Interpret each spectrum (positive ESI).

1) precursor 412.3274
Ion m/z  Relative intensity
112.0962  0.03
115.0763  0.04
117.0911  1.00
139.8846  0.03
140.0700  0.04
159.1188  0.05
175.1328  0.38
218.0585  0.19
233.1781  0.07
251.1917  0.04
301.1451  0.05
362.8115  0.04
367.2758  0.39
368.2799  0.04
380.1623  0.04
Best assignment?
C20H46NO7+; most likely C20H42O7 as [M+NH4]+. No structure assigned. Likely class: Organooxygen compounds. (p = 0.93). Elutes at 3.2 min.
Peaks:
  117.0911: C6H13O2+
  175.1328: C9H19O3+
Structure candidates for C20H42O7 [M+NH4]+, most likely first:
  CCOCC(C)OCC(C)OCC(C)OCC(C)OCC(C)OCC(C)O, p=0.36
  CCOC(C)COC(C)COC(C)COC(C)COC(C)COC(C)CO, p=0.25
  something else, p=0.39

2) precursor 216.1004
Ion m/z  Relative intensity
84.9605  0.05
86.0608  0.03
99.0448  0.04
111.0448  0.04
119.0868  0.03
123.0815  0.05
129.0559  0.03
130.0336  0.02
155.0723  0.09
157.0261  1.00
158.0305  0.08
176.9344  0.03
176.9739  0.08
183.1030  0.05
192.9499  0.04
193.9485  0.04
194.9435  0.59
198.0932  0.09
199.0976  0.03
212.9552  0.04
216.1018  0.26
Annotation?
The ion is C11H15NNaO2+. This ion alone may not settle the call. (p = 0.96). Elutes at 1.6 min.
Peaks:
  111.0448: C6H7O2+
  123.0815: C8H11O+
  157.0261: C8H6NaO2+
  216.1018: C11H15NNaO2+ precursor

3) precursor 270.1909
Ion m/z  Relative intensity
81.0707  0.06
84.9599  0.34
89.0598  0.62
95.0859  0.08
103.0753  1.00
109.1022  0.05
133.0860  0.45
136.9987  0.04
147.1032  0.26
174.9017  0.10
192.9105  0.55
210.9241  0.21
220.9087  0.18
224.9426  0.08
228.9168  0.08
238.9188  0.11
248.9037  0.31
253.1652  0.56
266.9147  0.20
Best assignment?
The ion is C11H28NO6+. Likely class: Organooxygen compounds. (p = 1.00). Elutes at 1.7 min.
Peaks:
  81.0707: C6H9+
  89.0598: C4H9O2+
  95.0859: C7H11+
  103.0753: C5H11O2+
  109.1022: C8H13+
  133.0860: C6H13O3+
  253.1652: C11H25O6+

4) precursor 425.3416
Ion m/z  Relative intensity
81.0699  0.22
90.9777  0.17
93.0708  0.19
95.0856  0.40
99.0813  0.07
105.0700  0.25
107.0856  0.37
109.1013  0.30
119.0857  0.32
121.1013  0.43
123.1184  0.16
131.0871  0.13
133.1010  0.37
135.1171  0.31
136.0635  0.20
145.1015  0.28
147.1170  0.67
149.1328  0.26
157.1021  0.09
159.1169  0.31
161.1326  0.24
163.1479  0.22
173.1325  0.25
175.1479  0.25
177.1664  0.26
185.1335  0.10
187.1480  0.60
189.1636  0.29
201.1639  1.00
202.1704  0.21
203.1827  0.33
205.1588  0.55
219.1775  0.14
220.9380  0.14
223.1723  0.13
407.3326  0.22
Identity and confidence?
The ion is C29H45O2+. Likely class: Prenol lipids. (p = 0.99). Elutes at 4.8 min.
Peaks:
  81.0699: C6H9+
  93.0708: C7H9+
  95.0856: C7H11+
  99.0813: C6H11O+
  105.0700: C8H9+
  107.0856: C8H11+
  109.1013: C8H13+
  119.0857: C9H11+
  121.1013: C9H13+
  133.1010: C10H13+
  135.1171: C10H15+
  145.1015: C11H13+
  147.1170: C11H15+
  149.1328: C11H17+
  157.1021: C12H13+
  159.1169: C12H15+
  161.1326: C12H17+
  163.1479: C12H19+
  173.1325: C13H17+
  175.1479: C13H19+
  185.1335: C14H17+
  187.1480: C14H19+
  189.1636: C14H21+
  201.1639: C15H21+
  205.1588: C14H21O+
  407.3326: C29H43O+

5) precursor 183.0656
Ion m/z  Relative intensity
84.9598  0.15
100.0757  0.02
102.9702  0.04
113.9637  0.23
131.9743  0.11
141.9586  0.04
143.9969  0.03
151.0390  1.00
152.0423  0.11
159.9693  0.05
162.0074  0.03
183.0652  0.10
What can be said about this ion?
C9H11O4+; most likely C9H10O4 as [M+H]+. No structure assigned. (p = 0.95). Elutes at 3.5 min.
Peaks:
  151.0390: C8H7O3+
  183.0652: C9H11O4+ precursor
Structure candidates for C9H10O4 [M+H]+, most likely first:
  Methyl 2-hydroxy-5-methoxybenzoate, COC(=O)c1cc(OC)ccc1O, p=0.28
  something else, p=0.72

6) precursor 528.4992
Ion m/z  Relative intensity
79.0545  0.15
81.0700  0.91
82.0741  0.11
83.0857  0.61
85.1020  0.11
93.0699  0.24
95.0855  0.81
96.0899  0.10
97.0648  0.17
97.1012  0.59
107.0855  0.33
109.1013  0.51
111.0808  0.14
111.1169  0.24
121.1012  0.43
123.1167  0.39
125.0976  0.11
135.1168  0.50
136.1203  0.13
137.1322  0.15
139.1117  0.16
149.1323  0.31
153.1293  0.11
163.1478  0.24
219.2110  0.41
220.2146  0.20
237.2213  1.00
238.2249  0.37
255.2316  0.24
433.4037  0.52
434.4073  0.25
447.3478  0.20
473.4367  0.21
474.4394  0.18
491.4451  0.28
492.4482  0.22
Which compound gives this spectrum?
C32H66NO4+; most likely C32H62O4 as [M+NH4]+. No structure assigned. (p = 0.95). Elutes at 6.3 min.
Peaks:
  79.0545: C6H7+
  81.0700: C6H9+
  83.0857: C6H11+
  85.1020: C6H13+
  93.0699: C7H9+
  95.0855: C7H11+
  97.0648: C6H9O+
  97.1012: C7H13+
  107.0855: C8H11+
  109.1013: C8H13+
  111.0808: C7H11O+
  111.1169: C8H15+
  121.1012: C9H13+
  123.1167: C9H15+
  135.1168: C10H15+
  137.1322: C10H17+
  139.1117: C9H15O+
  149.1323: C11H17+
  163.1478: C12H19+
  219.2110: C16H27+
  237.2213: C16H29O+
  255.2316: C16H31O2+
  433.4037: C29H53O2+

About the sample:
Organism: Zea mays with Bacillus subtilis
Acquired on: Q-Exactive
Study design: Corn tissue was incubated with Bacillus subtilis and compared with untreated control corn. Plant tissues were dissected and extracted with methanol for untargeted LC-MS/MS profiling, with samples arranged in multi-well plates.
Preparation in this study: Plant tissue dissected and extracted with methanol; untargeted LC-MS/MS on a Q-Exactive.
Material: corn plant tissue
Treatment: Bacillus subtilis inoculation
Extract: methanol
Dataset: Corn-Bacillus Interaction V
Keywords: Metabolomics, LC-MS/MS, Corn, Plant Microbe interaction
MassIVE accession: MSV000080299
